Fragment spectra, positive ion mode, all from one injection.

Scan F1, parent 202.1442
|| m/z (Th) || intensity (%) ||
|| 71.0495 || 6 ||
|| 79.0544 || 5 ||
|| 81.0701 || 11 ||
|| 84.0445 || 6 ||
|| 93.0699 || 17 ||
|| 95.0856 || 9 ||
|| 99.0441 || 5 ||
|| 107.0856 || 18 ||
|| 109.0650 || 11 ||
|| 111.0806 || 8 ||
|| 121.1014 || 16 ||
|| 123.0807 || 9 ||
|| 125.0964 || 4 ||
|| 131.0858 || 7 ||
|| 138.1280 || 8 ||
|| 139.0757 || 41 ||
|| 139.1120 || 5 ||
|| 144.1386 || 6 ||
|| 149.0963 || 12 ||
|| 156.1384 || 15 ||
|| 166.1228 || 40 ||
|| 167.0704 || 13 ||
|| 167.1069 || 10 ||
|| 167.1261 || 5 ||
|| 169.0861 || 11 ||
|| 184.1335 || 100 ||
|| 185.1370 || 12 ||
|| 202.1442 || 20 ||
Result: Ion C10H20NO3+, likely [M+H]+ of C10H19NO3; structure open. Eluted at 123 s.
Peak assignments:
  71.0495 C4H7O+ (C6H13NO2 lost)
  79.0544 C6H7+ (C4H13NO3 lost)
  81.0701 C6H9+ (C4H11NO3 lost)
  84.0445 C4H6NO+ (C6H14O2 lost)
  93.0699 C7H9+ (C3H11NO3 lost)
  95.0856 C7H11+ (C3H9NO3 lost)
  99.0441 C5H7O2+ (C5H13NO lost)
  107.0856 C8H11+ (C2H9NO3 lost)
  109.0650 C7H9O+ (C3H11NO2 lost)
  111.0806 C7H11O+ (C3H9NO2 lost)
  121.1014 C9H13+ (CH7NO3 lost)
  123.0807 C8H11O+ (C2H9NO2 lost)
  125.0964 C8H13O+ (C2H7NO2 lost)
  131.0858 C10H11+ (H9NO3 lost)
  138.1280 C9H16N+ (CH2O2 + H2O lost)
  139.0757 C8H11O2+ (C2H9NO lost)
  139.1120 C9H15O+ (CH5NO2 lost)
  144.1386 C8H18NO+ (C2H2O2 lost)
  149.0963 C10H13O+ (2 H2O + NH3 lost)
  156.1384 C9H18NO+ (CH2O2 lost)
  166.1228 C10H16NO+ (2 H2O lost)
  167.1069 C10H15O2+ (H2O + NH3 lost)
  184.1335 C10H18NO2+ (H2O lost)
  202.1442 precursor

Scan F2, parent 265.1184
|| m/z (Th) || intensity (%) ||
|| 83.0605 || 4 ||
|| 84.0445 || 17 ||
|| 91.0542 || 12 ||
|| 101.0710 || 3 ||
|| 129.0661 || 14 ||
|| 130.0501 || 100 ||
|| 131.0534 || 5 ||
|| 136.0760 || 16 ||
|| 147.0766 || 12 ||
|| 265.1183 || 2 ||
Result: C13H16N2O4, seen as [M+H]+. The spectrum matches Phenylacetylglutamine, N(C(=O)Cc1ccccc1)C(CCC(N)=O)C(=O)O (MSI level 2). Compound class: Organic acids and derivatives / Carboxylic acids and derivatives. Eluted at 124 s.
Peak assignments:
  83.0605 C4H7N2+ (C9H10O4 lost)
  84.0445 C4H6NO+ (C9H11NO3 lost)
  91.0542 C7H7+ benzyl/tropylium
  101.0710 C4H9N2O+ (C9H8O3 lost)
  129.0661 C5H9N2O2+ (C8H8O2 lost)
  130.0501 C5H8NO3+ (piece *C(CCC(N)=O)C(=O)O)
  136.0760 C8H10NO+ (piece *NC(=O)Cc1ccccc1)
  147.0766 C5H11N2O3+ (piece *NC(CCC(N)=O)C(=O)O)
  265.1183 precursor

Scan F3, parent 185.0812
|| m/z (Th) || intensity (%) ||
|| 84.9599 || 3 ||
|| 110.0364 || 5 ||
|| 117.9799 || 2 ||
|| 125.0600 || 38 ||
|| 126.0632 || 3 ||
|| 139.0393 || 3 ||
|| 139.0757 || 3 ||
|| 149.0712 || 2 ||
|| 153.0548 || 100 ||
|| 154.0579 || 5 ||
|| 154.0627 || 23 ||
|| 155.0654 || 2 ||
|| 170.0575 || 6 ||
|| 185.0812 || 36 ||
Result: The ion is C9H13O4+. Eluted at 126 s.
Peak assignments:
  125.0600 C7H9O2+ (C2H4O2 lost)
  153.0548 C8H9O3+ (CH4O lost)
  154.0627 C8H10O3+•
  185.0812 precursor

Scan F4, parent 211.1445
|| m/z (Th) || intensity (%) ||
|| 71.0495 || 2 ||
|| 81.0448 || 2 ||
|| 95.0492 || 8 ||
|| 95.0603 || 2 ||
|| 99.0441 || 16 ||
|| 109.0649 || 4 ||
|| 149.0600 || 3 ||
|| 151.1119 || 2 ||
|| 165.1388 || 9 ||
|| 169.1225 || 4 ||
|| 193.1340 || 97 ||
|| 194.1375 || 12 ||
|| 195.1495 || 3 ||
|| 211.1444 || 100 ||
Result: Ion C11H19N2O2+, likely [M+H]+ of C11H18N2O2; structure open. Eluted at 127 s.
Peak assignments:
  95.0492 C6H7O+ (C5H12N2O lost)
  99.0441 C5H7O2+ (C6H12N2 lost)
  109.0649 C7H9O+ (C4H10N2O lost)
  165.1388 C10H17N2+ (CH2O2 lost)
  169.1225 C10H17O2+ (CH2N2 lost)
  193.1340 C11H17N2O+ (H2O lost)
  211.1444 precursor
Ranked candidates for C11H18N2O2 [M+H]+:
  8-(1H-imidazol-5-yl)octanoic acid, O=C(O)CCCCCCCc1cnc[nH]1: 0.49
  other: 0.51

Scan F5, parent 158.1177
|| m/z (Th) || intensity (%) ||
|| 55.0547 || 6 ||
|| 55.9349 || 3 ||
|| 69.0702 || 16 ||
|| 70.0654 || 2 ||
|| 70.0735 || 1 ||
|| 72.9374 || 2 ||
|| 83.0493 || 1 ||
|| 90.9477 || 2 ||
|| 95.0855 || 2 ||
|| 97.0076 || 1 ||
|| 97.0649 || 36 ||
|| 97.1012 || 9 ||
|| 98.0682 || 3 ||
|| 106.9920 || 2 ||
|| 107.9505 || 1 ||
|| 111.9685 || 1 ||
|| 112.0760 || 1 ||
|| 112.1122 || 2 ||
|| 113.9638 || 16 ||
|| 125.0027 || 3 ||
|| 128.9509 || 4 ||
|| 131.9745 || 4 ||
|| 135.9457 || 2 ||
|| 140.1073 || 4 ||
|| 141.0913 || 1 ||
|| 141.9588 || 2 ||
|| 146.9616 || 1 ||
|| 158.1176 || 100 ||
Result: The ion is C8H16NO2+. Eluted at 128 s.
Peak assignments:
  55.0547 C4H7+ (C4H9NO2 lost)
  69.0702 C5H9+ (C3H7NO2 lost)
  70.0654 C4H8N+ (C4H8O2 lost)
  95.0855 C7H11+ (CH5NO2 lost)
  97.0649 C6H9O+ (C2H7NO lost)
  97.1012 C7H13+ (CH3NO2 lost)
  112.1122 C7H14N+ (CH2O2 lost)
  140.1073 C8H14NO+ (H2O lost)
  158.1176 precursor

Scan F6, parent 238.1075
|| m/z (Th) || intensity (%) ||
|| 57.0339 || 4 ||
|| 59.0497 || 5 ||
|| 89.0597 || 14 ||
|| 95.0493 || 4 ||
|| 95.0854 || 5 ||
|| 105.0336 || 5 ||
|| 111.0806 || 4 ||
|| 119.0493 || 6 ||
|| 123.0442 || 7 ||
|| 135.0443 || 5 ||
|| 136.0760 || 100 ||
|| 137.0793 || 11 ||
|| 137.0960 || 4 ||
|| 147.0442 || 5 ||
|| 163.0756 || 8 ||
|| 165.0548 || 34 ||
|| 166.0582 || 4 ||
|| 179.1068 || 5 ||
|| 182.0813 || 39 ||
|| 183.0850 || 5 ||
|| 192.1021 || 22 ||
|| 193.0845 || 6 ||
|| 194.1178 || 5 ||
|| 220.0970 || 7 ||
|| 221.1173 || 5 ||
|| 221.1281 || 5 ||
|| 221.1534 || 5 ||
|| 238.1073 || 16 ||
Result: C12H15NO4, [M+H]+: C(=O)(O)C(Cc1ccc(O)cc1)NC(=O)CC or an isomer (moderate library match). Eluted at 129 s.
Peak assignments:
  57.0339 C3H5O+ (C9H11NO3 lost)
  89.0597 C4H9O2+ (C8H7NO2 lost)
  119.0493 C8H7O+ (C4H9NO3 lost)
  123.0442 C7H7O2+ (C5H9NO2 lost)
  136.0760 C8H10NO+ (C4H6O3 lost)
  147.0442 C9H7O2+ (C3H9NO2 lost)
  165.0548 C9H9O3+ (C3H7NO lost)
  182.0813 C9H12NO3+ (C3H4O lost)
  192.1021 C11H14NO2+ (CH2O2 lost)
  220.0970 C12H14NO3+ (H2O lost)
  238.1073 precursor

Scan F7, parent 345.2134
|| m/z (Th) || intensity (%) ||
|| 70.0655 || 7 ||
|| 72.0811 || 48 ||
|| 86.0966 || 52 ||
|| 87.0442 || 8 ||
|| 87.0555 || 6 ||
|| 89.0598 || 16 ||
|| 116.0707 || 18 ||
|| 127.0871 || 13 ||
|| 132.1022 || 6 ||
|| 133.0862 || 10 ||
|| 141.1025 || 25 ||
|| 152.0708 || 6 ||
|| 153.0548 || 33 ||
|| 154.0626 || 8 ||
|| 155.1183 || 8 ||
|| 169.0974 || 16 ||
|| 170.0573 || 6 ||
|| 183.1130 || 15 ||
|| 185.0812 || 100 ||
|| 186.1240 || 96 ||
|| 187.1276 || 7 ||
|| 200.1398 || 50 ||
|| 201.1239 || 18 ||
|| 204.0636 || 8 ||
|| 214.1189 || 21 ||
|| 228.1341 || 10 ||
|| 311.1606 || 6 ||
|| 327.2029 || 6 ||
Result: Ion C15H29N4O5+, likely [M+H]+ of C15H28N4O5; structure open. Eluted at 130 s.
Peak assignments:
  70.0655 C4H8N+
  72.0811 C4H10N+
  86.0966 C5H12N+
  87.0442 C4H7O2+
  87.0555 C3H7N2O+
  89.0598 C4H9O2+
  116.0707 C5H10NO2+
  127.0871 C6H11N2O+
  132.1022 C6H14NO2+
  133.0862 C6H13O3+
  141.1025 C7H13N2O+
  152.0708 C8H10NO2+ (C7H19N3O3 lost)
  153.0548 C8H9O3+ (C7H20N4O2 lost)
  155.1183 C8H15N2O+ (C7H14N2O4 lost)
  169.0974 C8H13N2O2+ (C7H16N2O3 lost)
  183.1130 C9H15N2O2+ (C6H14N2O3 lost)
  185.0812 C9H13O4+ (C6H16N4O lost)
  186.1240 C8H16N3O2+ (C7H13NO3 lost)
  200.1398 C9H18N3O2+ (C6H11NO3 lost)
  201.1239 C9H17N2O3+ (C6H12N2O2 lost)
  214.1189 C9H16N3O3+ (C6H13NO2 lost)
  228.1341 C10H18N3O3+ (C5H11NO2 lost)
  327.2029 C15H27N4O4+ (H2O lost)

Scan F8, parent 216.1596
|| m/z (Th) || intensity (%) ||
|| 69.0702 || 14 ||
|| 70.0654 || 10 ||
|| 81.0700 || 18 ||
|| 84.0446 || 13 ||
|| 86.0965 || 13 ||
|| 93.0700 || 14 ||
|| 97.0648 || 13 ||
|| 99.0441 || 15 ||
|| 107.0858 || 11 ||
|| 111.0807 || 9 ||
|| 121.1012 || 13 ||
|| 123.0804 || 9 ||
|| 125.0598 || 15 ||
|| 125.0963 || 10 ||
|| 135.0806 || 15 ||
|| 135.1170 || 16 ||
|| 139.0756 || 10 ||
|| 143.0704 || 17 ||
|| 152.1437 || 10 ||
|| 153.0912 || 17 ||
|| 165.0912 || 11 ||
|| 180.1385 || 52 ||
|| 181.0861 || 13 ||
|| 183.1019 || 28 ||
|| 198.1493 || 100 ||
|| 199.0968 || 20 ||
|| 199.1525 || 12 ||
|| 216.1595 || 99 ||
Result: Ion C11H22NO3+, likely [M+H]+ of C11H21NO3; structure open. Eluted at 131 s.
Peak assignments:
  69.0702 C5H9+ (C6H13NO3 lost)
  70.0654 C4H8N+ (C7H14O3 lost)
  81.0700 C6H9+ (C5H13NO3 lost)
  84.0446 C4H6NO+ (C7H16O2 lost)
  86.0965 C5H12N+ (C6H10O3 lost)
  93.0700 C7H9+ (C4H13NO3 lost)
  97.0648 C6H9O+ (C5H13NO2 lost)
  99.0441 C5H7O2+ (C6H15NO lost)
  107.0858 C8H11+ (C3H11NO3 lost)
  111.0807 C7H11O+ (C4H11NO2 lost)
  121.1012 C9H13+ (C2H9NO3 lost)
  123.0804 C8H11O+ (C3H11NO2 lost)
  125.0963 C8H13O+ (C3H9NO2 lost)
  135.0806 C9H11O+ (C2H11NO2 lost)
  135.1170 C10H15+ (CH7NO3 lost)
  139.0756 C8H11O2+ (C3H11NO lost)
  143.0704 C7H11O3+ (C4H11N lost)
  152.1437 C10H18N+ (CH2O2 + H2O lost)
  153.0912 C9H13O2+ (C2H9NO lost)
  180.1385 C11H18NO+ (2 H2O lost)
  198.1493 C11H20NO2+ (H2O lost)
  216.1595 precursor

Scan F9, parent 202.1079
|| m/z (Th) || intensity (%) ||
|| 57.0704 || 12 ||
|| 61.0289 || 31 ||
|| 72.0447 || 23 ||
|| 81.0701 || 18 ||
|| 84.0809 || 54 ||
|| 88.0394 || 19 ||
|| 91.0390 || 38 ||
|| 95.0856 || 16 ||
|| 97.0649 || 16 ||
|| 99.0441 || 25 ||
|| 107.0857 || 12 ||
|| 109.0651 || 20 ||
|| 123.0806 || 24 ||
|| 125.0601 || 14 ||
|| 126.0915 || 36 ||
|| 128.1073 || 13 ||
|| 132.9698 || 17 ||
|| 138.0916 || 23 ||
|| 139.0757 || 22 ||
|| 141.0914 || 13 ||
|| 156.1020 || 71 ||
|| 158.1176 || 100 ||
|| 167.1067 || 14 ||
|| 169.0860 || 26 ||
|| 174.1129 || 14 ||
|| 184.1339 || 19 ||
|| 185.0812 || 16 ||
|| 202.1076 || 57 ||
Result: Tentative composition C9H16NO4+. Eluted at 131 s.
Peak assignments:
  57.0704 C4H9+ (C5H7NO4 lost)
  61.0289 C2H5O2+ (C7H11NO2 lost)
  72.0447 C3H6NO+ (C6H10O3 lost)
  81.0701 C6H9+ (C3H7NO4 lost)
  84.0809 C5H10N+ (C4H6O4 lost)
  88.0394 C3H6NO2+ (C6H10O2 lost)
  91.0390 C3H7O3+ (C6H9NO lost)
  95.0856 C7H11+ (C2H5NO4 lost)
  97.0649 C6H9O+ (C3H7NO3 lost)
  99.0441 C5H7O2+ (C4H9NO2 lost)
  107.0857 C8H11+ (CH5NO4 lost)
  109.0651 C7H9O+ (C2H7NO3 lost)
  123.0806 C8H11O+ (CH5NO3 lost)
  125.0601 C7H9O2+ (C2H7NO2 lost)
  126.0915 C7H12NO+ (C2H4O3 lost)
  128.1073 C7H14NO+ (C2H2O3 lost)
  138.0916 C8H12NO+ (CH2O2 + H2O lost)
  139.0757 C8H11O2+ (CH5NO2 lost)
  141.0914 C8H13O2+ (CH3NO2 lost)
  156.1020 C8H14NO2+ (CH2O2 lost)
  158.1176 C8H16NO2+ (CO2 lost)
  174.1129 C8H16NO3+ (CO lost)
  185.0812 C9H13O4+ (NH3 lost)
  202.1076 precursor

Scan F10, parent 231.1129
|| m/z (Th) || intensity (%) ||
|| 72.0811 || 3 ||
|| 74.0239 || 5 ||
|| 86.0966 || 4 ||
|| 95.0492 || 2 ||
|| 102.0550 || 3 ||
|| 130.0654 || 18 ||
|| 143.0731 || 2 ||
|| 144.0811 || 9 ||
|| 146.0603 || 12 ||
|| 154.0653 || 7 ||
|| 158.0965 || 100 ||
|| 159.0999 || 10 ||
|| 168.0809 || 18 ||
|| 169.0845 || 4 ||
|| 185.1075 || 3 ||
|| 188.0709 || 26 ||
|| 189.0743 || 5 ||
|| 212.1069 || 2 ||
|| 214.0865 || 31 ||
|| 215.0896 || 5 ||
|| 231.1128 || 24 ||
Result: Neutral formula C13H14N2O2 ([M+H]+); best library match Tetrahydroharman-3-carboxylic acid, SMILES CC1NC(C(=O)O)Cc2c1[nH]c1ccccc21. Belongs to Alkaloids and derivatives > Harmala alkaloids. Eluted at 131 s.
Peak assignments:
  74.0239 C2H4NO2+ (C11H11N lost)
  102.0550 C4H8NO2+ (C9H7N lost)
  130.0654 C9H8N+ indolylmethyl (quinolinium)
  144.0811 C10H10N+ (C3H5NO2 lost)
  146.0603 C9H8NO+ (C4H7NO lost)
  154.0653 C11H8N+ (C2H7NO2 lost)
  158.0965 C11H12N+ (C2H3NO2 lost)
  168.0809 C12H10N+ (CH5NO2 lost)
  185.1075 C12H13N2+ (CH2O2 lost)
  188.0709 C11H10NO2+ (C2H5N lost)
  214.0865 C13H12NO2+ (NH3 lost)
  231.1128 precursor

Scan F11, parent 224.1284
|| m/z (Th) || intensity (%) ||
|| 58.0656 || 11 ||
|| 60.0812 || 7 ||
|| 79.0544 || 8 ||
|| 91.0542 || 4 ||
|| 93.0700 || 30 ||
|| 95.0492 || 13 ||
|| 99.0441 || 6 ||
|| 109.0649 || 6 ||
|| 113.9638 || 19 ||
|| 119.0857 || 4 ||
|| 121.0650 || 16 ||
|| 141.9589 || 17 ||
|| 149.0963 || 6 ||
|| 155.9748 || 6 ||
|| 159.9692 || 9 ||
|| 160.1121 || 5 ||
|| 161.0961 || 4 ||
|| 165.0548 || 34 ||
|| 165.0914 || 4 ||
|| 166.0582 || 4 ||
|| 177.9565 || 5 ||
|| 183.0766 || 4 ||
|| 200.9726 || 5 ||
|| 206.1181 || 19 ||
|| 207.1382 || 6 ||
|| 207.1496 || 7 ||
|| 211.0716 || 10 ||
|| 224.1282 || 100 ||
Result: The ion is C12H18NO3+. Eluted at 133 s.
Peak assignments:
  58.0656 C3H8N+ (C9H10O3 lost)
  60.0812 C3H10N+ (C9H8O3 lost)
  79.0544 C6H7+ (C6H11NO3 lost)
  91.0542 C7H7+ (C5H11NO3 lost)
  93.0700 C7H9+ (C5H9NO3 lost)
  95.0492 C6H7O+ (C6H11NO2 lost)
  99.0441 C5H7O2+ (C7H11NO lost)
  109.0649 C7H9O+ (C5H9NO2 lost)
  119.0857 C9H11+ (C3H7NO3 lost)
  121.0650 C8H9O+ (C4H9NO2 lost)
  149.0963 C10H13O+ (C2H5NO2 lost)
  160.1121 C11H14N+ (CH2O2 + H2O lost)
  161.0961 C11H13O+ (CH5NO2 lost)
  165.0548 C9H9O3+ (C3H9N lost)
  165.0914 C10H13O2+ (C2H5NO lost)
  206.1181 C12H16NO2+ (H2O lost)
  224.1282 precursor

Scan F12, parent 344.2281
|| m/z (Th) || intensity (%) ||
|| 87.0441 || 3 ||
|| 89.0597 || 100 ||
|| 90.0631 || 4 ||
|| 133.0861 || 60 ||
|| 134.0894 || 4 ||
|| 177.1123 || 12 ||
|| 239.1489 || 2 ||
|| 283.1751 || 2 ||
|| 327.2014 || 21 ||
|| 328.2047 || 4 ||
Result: [M+NH4]+ of C14H30O8: heptaethylene glycol, OCCOCCOCCOCCOCCOCCOCCO. Likely class: Organooxygen compounds. Eluted at 133 s.
Peak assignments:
  89.0597 C4H9O2+ (piece *CCOCCO)
  133.0861 C6H13O3+ (piece *CCOCCOCCO)
  177.1123 C8H17O4+ (piece *CCOCCOCCOCCO)
  327.2014 C14H31O8+ (NH3 lost)
Ranked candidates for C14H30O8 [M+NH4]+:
  heptaethylene glycol, OCCOCCOCCOCCOCCOCCOCCO: 0.96
  other: 0.04

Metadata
Source: Homo sapiens
Acquired on: Q Exactive
Study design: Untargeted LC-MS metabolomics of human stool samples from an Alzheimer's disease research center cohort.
Material: stool
Dataset: U19 Stanford ADRC Samples
Repository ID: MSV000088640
